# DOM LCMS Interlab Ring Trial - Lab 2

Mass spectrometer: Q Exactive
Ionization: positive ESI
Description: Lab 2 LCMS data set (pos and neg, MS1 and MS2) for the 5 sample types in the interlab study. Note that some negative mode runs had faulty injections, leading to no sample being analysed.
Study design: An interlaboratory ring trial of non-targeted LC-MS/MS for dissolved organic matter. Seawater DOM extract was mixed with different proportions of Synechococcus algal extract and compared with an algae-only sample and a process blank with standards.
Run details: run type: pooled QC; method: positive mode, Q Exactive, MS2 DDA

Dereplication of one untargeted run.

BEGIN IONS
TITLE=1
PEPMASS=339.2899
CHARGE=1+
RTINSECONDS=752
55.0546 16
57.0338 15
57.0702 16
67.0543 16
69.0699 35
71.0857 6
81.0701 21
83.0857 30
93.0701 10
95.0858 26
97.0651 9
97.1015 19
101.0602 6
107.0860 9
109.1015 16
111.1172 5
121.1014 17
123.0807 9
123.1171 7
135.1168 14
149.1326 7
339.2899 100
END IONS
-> Composition C21H39O3+; not identified further. Likely class: Glycerolipids.
Assigned peaks: 55.0546 = C4H7+; 57.0338 = C3H5O+; 57.0702 = C4H9+; 67.0543 = C5H7+; 69.0699 = C5H9+; 71.0857 = C5H11+; 81.0701 = C6H9+; 83.0857 = C6H11+; 93.0701 = C7H9+; 95.0858 = C7H11+; 97.0651 = C6H9O+; 97.1015 = C7H13+; 101.0602 = C5H9O2+; 107.0860 = C8H11+; 109.1015 = C8H13+; 111.1172 = C8H15+; 135.1168 = C10H15+; 149.1326 = C11H17+ (loss of C10H22O3); 339.2899 = precursor

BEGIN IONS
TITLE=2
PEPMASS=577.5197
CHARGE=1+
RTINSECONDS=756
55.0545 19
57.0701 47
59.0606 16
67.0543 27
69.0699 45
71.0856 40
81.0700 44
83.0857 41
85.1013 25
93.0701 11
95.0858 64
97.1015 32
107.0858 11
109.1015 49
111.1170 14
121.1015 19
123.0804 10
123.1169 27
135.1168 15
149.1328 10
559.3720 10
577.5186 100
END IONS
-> Composition C37H69O4+; not identified further. Likely class: Glycerolipids.
Assigned peaks: 55.0545 = C4H7+; 57.0701 = C4H9+; 67.0543 = C5H7+; 69.0699 = C5H9+; 71.0856 = C5H11+; 81.0700 = C6H9+; 83.0857 = C6H11+; 85.1013 = C6H13+; 93.0701 = C7H9+; 95.0858 = C7H11+; 97.1015 = C7H13+; 107.0858 = C8H11+; 109.1015 = C8H13+; 111.1170 = C8H15+; 135.1168 = C10H15+; 149.1328 = C11H17+; 577.5186 = precursor

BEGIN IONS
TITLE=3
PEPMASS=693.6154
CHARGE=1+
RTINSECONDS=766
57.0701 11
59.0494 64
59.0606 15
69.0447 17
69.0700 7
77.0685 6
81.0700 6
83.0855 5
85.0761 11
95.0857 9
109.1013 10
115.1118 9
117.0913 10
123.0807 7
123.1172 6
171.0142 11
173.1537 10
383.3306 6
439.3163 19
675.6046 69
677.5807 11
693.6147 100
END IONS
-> Formula only (level 4): C42H80N2O5, [M+H]+.
Assigned peaks: 57.0701 = C4H9+; 59.0494 = C3H7O+; 59.0606 = C2H7N2+; 69.0447 = C3H5N2+; 69.0700 = C5H9+; 81.0700 = C6H9+; 83.0855 = C6H11+; 85.0761 = C4H9N2+; 95.0857 = C7H11+; 109.1013 = C8H13+; 115.1118 = C7H15O+; 117.0913 = C6H13O2+; 173.1537 = C10H21O2+; 439.3163 = C24H43N2O5+; 675.6046 = C42H79N2O4+ (loss of H2O); 693.6147 = precursor

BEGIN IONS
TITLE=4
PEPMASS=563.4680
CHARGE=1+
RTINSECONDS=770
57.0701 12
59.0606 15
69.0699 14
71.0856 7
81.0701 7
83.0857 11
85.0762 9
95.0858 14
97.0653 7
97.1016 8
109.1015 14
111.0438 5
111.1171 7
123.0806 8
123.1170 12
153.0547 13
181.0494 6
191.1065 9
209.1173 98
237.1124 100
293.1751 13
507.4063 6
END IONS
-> Ion C35H63O5+, likely [M+H]+ of C35H62O5; structure open.
Assigned peaks: 57.0701 = C4H9+; 69.0699 = C5H9+; 71.0856 = C5H11+; 81.0701 = C6H9+; 83.0857 = C6H11+; 95.0858 = C7H11+; 97.0653 = C6H9O+; 97.1016 = C7H13+; 109.1015 = C8H13+; 111.0438 = C6H7O2+; 111.1171 = C8H15+; 153.0547 = C8H9O3+; 181.0494 = C9H9O4+; 191.1065 = C12H15O2+; 209.1173 = C12H17O3+; 237.1124 = C13H17O4+; 293.1751 = C17H25O4+; 507.4063 = C31H55O5+ (loss of C4H8)

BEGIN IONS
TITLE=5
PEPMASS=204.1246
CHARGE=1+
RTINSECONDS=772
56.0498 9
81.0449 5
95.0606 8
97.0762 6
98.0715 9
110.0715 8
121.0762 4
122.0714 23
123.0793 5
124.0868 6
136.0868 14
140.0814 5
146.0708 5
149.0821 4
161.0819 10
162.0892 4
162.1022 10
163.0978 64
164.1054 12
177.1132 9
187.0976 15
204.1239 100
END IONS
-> Composition C10H14N5+; not identified further.
Assigned peaks: 56.0498 = C3H6N+ (loss of C7H8N4); 81.0449 = C4H5N2+ (loss of C6H9N3); 95.0606 = C5H7N2+ (loss of C5H7N3); 97.0762 = C5H9N2+ (loss of C5H5N3); 98.0715 = C4H8N3+ (loss of C6H6N2); 110.0715 = C5H8N3+ (loss of C5H6N2); 121.0762 = C7H9N2+ (loss of C3H5N3); 122.0714 = C6H8N3+ (loss of C4H6N2); 124.0868 = C6H10N3+ (loss of C4H4N2); 136.0868 = C7H10N3+ (loss of C3H4N2); 146.0708 = C8H8N3+ (loss of C2H6N2); 149.0821 = C7H9N4+ (loss of C3H5N); 161.0819 = C8H9N4+ (loss of C2H5N); 162.1022 = C9H12N3+ (loss of CH2N2); 163.0978 = C8H11N4+ (loss of C2H3N); 164.1054 = C8H12N4+•; 187.0976 = C10H11N4+ (loss of NH3); 204.1239 = precursor

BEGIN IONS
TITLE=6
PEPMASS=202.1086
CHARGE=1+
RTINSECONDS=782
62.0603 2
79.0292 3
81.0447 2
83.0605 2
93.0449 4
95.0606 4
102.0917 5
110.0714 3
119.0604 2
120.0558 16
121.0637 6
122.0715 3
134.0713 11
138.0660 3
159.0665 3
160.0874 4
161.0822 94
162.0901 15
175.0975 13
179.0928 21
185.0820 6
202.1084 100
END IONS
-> Composition C10H12N5+; not identified further.
Assigned peaks: 93.0449 = C5H5N2+ (loss of C5H7N3); 120.0558 = C6H6N3+ (loss of C4H6N2); 134.0713 = C7H8N3+ (loss of C3H4N2); 160.0874 = C9H10N3+ (loss of CH2N2); 161.0822 = C8H9N4+ (loss of C2H3N); 162.0901 = C8H10N4+•; 175.0975 = C9H11N4+ (loss of HCN); 185.0820 = C10H9N4+ (loss of NH3); 202.1084 = precursor

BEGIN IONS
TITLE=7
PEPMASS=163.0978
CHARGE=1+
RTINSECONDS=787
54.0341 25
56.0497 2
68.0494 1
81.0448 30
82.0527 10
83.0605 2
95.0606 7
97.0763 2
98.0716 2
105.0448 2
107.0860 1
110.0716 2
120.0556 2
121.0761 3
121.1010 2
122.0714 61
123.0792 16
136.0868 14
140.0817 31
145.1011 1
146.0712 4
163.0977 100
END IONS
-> Composition C8H11N4+; not identified further.
Assigned peaks: 54.0341 = C3H4N+ (loss of C5H7N3); 81.0448 = C4H5N2+ (loss of C4H6N2); 95.0606 = C5H7N2+ (loss of C3H4N2); 121.0761 = C7H9N2+ (loss of CH2N2); 122.0714 = C6H8N3+ (loss of C2H3N); 136.0868 = C7H10N3+ (loss of HCN); 146.0712 = C8H8N3+ (loss of NH3); 163.0977 = precursor

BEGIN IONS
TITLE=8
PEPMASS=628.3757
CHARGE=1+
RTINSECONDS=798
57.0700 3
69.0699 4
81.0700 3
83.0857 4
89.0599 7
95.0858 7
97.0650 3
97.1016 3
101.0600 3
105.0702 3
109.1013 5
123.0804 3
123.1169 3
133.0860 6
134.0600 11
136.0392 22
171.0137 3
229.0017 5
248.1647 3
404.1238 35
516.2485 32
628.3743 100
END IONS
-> Bemotrizinol, CCCCC(CC)COc1ccc(-c2nc(-c3ccc(OC)cc3)nc(-c3ccc(OCC(CC)CCCC)cc3O)n2)c(O)c1 or a close isomer (C38H49N3O5, [M+H]+). Likely class: Phenol ethers.
Structure candidates for C38H49N3O5 [M+H]+, most likely first: Bemotrizinol, CCCCC(CC)COc1ccc(-c2nc(-c3ccc(OC)cc3)nc(-c3ccc(OCC(CC)CCCC)cc3O)n2)c(O)c1 (0.24); CCCCC(CC)COc1cccc(-c2nc(-c3ccc(OC)cc3)nc(-c3cccc(OCC(CC)CCCC)c3O)n2)c1O (0.04); CCC(C)CC(CC)Oc1ccc(-c2nc(-c3ccc(OC)cc3)nc(-c3ccc(OC(CC)CC(C)CC)cc3O)n2)c(O)c1 (0.03); CCCCC(CC)COc1ccc(-c2nc(-c3ccc(C)cc3O)nc(-c3ccc(OCC(CC)CCCC)cc3O)n2)c(O)c1 (in silico) (0.03); not listed (0.66)
Assigned peaks: 57.0700 = C4H9+; 69.0699 = C5H9+; 81.0700 = C6H9+; 83.0857 = C6H11+; 95.0858 = C7H11+; 97.0650 = C6H9O+; 97.1016 = C7H13+; 101.0600 = C5H9O2+; 105.0702 = C8H9+; 109.1013 = C8H13+; 134.0600 = C8H8NO+; 136.0392 = C7H6NO2+; 248.1647 = C15H22NO2+; 404.1238 = C22H18N3O5+; 628.3743 = precursor

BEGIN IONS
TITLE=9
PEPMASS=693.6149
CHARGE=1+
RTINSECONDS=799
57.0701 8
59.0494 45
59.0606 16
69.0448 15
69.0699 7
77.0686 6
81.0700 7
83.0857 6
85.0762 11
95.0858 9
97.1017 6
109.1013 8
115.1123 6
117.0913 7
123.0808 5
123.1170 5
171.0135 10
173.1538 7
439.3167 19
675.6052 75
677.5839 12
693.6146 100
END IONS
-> Level 4: C42H80N2O5 | [M+H]+.
Assigned peaks: 57.0701 = C4H9+; 59.0494 = C3H7O+; 59.0606 = C2H7N2+; 69.0448 = C3H5N2+; 69.0699 = C5H9+; 81.0700 = C6H9+; 83.0857 = C6H11+; 85.0762 = C4H9N2+; 95.0858 = C7H11+; 97.1017 = C7H13+; 109.1013 = C8H13+; 115.1123 = C7H15O+; 117.0913 = C6H13O2+; 173.1538 = C10H21O2+; 439.3167 = C24H43N2O5+; 675.6052 = C42H79N2O4+ (loss of H2O); 677.5839 = C41H77N2O5+ (loss of CH4); 693.6146 = precursor

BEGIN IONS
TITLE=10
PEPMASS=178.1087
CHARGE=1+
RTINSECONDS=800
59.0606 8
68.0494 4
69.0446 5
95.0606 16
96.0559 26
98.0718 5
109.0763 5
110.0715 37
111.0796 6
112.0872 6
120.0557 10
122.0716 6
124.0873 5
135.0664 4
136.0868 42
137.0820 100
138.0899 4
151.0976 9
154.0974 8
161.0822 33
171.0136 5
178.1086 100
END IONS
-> Composition C8H12N5+; not identified further.
Assigned peaks: 59.0606 = C2H7N2+ (loss of C6H5N3); 68.0494 = C4H6N+ (loss of C4H6N4); 69.0446 = C3H5N2+ (loss of C5H7N3); 95.0606 = C5H7N2+ (loss of C3H5N3); 96.0559 = C4H6N3+ (loss of C4H6N2); 98.0718 = C4H8N3+ (loss of C4H4N2); 109.0763 = C6H9N2+ (loss of C2H3N3); 110.0715 = C5H8N3+ (loss of C3H4N2); 112.0872 = C5H10N3+ (loss of C3H2N2); 120.0557 = C6H6N3+ (loss of C2H6N2); 122.0716 = C6H8N3+ (loss of C2H4N2); 124.0873 = C6H10N3+ (loss of C2H2N2); 135.0664 = C6H7N4+ (loss of C2H5N); 136.0868 = C7H10N3+ (loss of CH2N2); 137.0820 = C6H9N4+ (loss of C2H3N); 151.0976 = C7H11N4+ (loss of HCN); 161.0822 = C8H9N4+ (loss of NH3); 178.1086 = precursor

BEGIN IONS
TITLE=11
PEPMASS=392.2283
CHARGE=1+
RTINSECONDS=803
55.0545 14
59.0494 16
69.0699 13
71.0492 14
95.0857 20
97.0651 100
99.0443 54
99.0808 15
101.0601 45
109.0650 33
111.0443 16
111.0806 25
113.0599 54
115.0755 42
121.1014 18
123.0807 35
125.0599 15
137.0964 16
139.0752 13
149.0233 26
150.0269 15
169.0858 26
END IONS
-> Ion C18H34NO8+, likely [M+NH4]+ of C18H30O8; structure open.
Structure candidates for C18H30O8 [M+NH4]+, most likely first: CC(OCC1CO1)C(OCC1CO1)C(OCC1CO1)C(C)OCC1CO1 (0.07); C(OCC(COCC1CO1)C(COCC1CO1)COCC1CO1)C1CO1 (0.04); not listed (0.89)
Assigned peaks: 55.0545 = C4H7+; 59.0494 = C3H7O+; 69.0699 = C5H9+; 71.0492 = C4H7O+; 95.0857 = C7H11+; 97.0651 = C6H9O+; 99.0443 = C5H7O2+; 99.0808 = C6H11O+; 101.0601 = C5H9O2+; 109.0650 = C7H9O+; 111.0443 = C6H7O2+; 111.0806 = C7H11O+; 113.0599 = C6H9O2+; 115.0755 = C6H11O2+; 125.0599 = C7H9O2+; 137.0964 = C9H13O+; 139.0752 = C8H11O2+; 149.0233 = C8H5O3+; 169.0858 = C9H13O3+

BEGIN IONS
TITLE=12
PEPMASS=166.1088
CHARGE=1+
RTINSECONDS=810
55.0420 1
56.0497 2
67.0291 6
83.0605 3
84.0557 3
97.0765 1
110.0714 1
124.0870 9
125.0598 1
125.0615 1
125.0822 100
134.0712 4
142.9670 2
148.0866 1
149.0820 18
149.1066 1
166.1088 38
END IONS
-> Composition C7H12N5+; not identified further.
Assigned peaks: 67.0291 = C3H3N2+ (loss of C4H9N3); 124.0870 = C6H10N3+ (loss of CH2N2); 125.0822 = C5H9N4+ (loss of C2H3N); 149.0820 = C7H9N4+ (loss of NH3); 166.1088 = precursor

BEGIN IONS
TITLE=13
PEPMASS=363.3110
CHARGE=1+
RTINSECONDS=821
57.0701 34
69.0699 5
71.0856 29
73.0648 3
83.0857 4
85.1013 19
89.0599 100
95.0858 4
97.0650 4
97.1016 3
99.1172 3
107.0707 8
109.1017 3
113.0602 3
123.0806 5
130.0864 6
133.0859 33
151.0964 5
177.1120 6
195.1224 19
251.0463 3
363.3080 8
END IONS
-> Composition C20H43O5+; not identified further. Likely class: Organooxygen compounds.
Assigned peaks: 57.0701 = C4H9+; 69.0699 = C5H9+; 71.0856 = C5H11+; 85.1013 = C6H13+; 95.0858 = C7H11+; 107.0707 = C4H11O3+; 151.0964 = C6H15O4+; 195.1224 = C8H19O5+ (loss of C12H24); 363.3080 = precursor

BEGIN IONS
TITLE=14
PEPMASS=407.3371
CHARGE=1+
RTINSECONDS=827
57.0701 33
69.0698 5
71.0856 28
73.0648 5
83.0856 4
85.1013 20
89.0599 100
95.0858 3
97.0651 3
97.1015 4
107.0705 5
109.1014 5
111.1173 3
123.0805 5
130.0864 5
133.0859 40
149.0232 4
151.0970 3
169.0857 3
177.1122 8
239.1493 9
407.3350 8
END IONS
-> Composition C22H47O6+; not identified further. Likely class: Organooxygen compounds.
Assigned peaks: 57.0701 = C4H9+; 69.0698 = C5H9+; 71.0856 = C5H11+; 73.0648 = C4H9O+; 85.1013 = C6H13+; 97.1015 = C7H13+; 107.0705 = C4H11O3+; 109.1014 = C8H13+; 239.1493 = C10H23O6+ (loss of C12H24); 407.3350 = precursor

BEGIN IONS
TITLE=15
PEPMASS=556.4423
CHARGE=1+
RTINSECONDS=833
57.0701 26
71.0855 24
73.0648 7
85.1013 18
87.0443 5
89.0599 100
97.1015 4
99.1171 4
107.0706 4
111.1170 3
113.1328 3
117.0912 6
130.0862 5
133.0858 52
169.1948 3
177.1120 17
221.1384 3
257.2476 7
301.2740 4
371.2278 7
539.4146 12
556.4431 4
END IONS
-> Composition C28H62NO9+; not identified further. Likely class: Organooxygen compounds.
Assigned peaks: 57.0701 = C4H9+; 71.0855 = C5H11+; 73.0648 = C4H9O+; 85.1013 = C6H13+; 87.0443 = C4H7O2+; 89.0599 = C4H9O2+; 107.0706 = C4H11O3+; 117.0912 = C6H13O2+; 133.0858 = C6H13O3+; 177.1120 = C8H17O4+; 257.2476 = C16H33O2+; 371.2278 = C16H35O9+ (loss of C12H27N); 556.4431 = precursor

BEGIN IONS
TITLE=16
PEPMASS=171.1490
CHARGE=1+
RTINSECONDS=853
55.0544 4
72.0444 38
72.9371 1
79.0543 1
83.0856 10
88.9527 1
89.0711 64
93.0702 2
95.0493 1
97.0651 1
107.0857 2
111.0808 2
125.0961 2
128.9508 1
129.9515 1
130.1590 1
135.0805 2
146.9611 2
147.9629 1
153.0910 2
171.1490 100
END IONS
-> Ion C9H19N2O+, likely [M+H]+ of C9H18N2O; structure open.
Structure candidates for C9H18N2O [M+H]+, most likely first: 3-Cyclohexyl-1,1-dimethylurea, CN(C)C(=O)NC1CCCCC1 (0.37); not listed (0.63)
Assigned peaks: 55.0544 = C4H7+ (loss of C5H12N2O); 72.0444 = C3H6NO+ (loss of C6H13N); 83.0856 = C6H11+ (loss of C3H8N2O); 89.0711 = C3H9N2O+ (loss of C6H10); 171.1490 = precursor

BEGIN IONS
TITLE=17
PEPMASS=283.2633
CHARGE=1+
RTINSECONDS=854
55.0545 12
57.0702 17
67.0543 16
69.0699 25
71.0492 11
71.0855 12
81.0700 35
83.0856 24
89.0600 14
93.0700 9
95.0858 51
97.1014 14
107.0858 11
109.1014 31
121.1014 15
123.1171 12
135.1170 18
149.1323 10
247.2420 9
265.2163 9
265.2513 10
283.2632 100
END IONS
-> Ion C18H35O2+, likely [M+H]+ of C18H34O2; structure open.
Assigned peaks: 55.0545 = C4H7+; 57.0702 = C4H9+; 67.0543 = C5H7+; 69.0699 = C5H9+; 71.0492 = C4H7O+; 71.0855 = C5H11+; 81.0700 = C6H9+; 83.0856 = C6H11+; 93.0700 = C7H9+ (loss of C11H26O2); 95.0858 = C7H11+ (loss of C11H24O2); 97.1014 = C7H13+ (loss of C11H22O2); 107.0858 = C8H11+ (loss of C10H24O2); 109.1014 = C8H13+ (loss of C10H22O2); 135.1170 = C10H15+ (loss of C8H20O2); 149.1323 = C11H17+ (loss of C7H18O2); 247.2420 = C18H31+ (loss of 2 H2O); 283.2632 = precursor

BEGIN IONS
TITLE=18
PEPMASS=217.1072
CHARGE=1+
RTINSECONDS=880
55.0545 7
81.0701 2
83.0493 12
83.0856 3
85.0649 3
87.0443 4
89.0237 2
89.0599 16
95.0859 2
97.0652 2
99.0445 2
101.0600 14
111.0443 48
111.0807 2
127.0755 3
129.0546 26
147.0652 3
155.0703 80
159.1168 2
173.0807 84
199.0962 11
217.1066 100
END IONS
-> Composition C10H17O5+; not identified further.
Assigned peaks: 55.0545 = C4H7+ (loss of C6H10O5); 83.0493 = C5H7O+ (loss of C5H10O4); 87.0443 = C4H7O2+ (loss of C6H10O3); 89.0599 = C4H9O2+ (loss of C6H8O3); 101.0600 = C5H9O2+ (loss of C5H8O3); 111.0443 = C6H7O2+ (loss of C4H10O3); 129.0546 = C6H9O3+ (loss of C4H8O2); 155.0703 = C8H11O3+ (loss of C2H6O2); 173.0807 = C8H13O4+ (loss of C2H4O); 199.0962 = C10H15O4+ (loss of H2O); 217.1066 = precursor

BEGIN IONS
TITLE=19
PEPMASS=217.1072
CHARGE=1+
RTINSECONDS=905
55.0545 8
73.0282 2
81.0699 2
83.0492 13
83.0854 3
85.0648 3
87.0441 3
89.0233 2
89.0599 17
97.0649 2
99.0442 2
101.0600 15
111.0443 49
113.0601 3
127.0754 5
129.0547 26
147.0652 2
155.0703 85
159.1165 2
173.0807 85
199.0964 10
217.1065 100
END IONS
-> Composition C10H17O5+; not identified further.
Assigned peaks: 55.0545 = C4H7+ (loss of C6H10O5); 83.0492 = C5H7O+ (loss of C5H10O4); 89.0599 = C4H9O2+ (loss of C6H8O3); 101.0600 = C5H9O2+ (loss of C5H8O3); 111.0443 = C6H7O2+ (loss of C4H10O3); 127.0754 = C7H11O2+ (loss of C3H6O3); 129.0547 = C6H9O3+ (loss of C4H8O2); 155.0703 = C8H11O3+ (loss of C2H6O2); 173.0807 = C8H13O4+ (loss of C2H4O); 199.0964 = C10H15O4+ (loss of H2O); 217.1065 = precursor

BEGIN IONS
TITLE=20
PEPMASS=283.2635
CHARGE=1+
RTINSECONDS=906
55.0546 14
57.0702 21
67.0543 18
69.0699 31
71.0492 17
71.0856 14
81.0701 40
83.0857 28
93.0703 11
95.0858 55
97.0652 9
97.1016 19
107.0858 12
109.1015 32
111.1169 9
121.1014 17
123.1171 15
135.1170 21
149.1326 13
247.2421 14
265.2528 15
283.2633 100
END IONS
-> Ion C18H35O2+, likely [M+H]+ of C18H34O2; structure open.
Assigned peaks: 55.0546 = C4H7+; 57.0702 = C4H9+; 67.0543 = C5H7+; 69.0699 = C5H9+; 71.0492 = C4H7O+; 71.0856 = C5H11+; 81.0701 = C6H9+; 83.0857 = C6H11+; 93.0703 = C7H9+ (loss of C11H26O2); 95.0858 = C7H11+ (loss of C11H24O2); 97.0652 = C6H9O+ (loss of C12H26O); 97.1016 = C7H13+ (loss of C11H22O2); 107.0858 = C8H11+ (loss of C10H24O2); 109.1015 = C8H13+ (loss of C10H22O2); 111.1169 = C8H15+ (loss of C10H20O2); 135.1170 = C10H15+ (loss of C8H20O2); 149.1326 = C11H17+ (loss of C7H18O2); 247.2421 = C18H31+ (loss of 2 H2O); 265.2528 = C18H33O+ (loss of H2O); 283.2633 = precursor
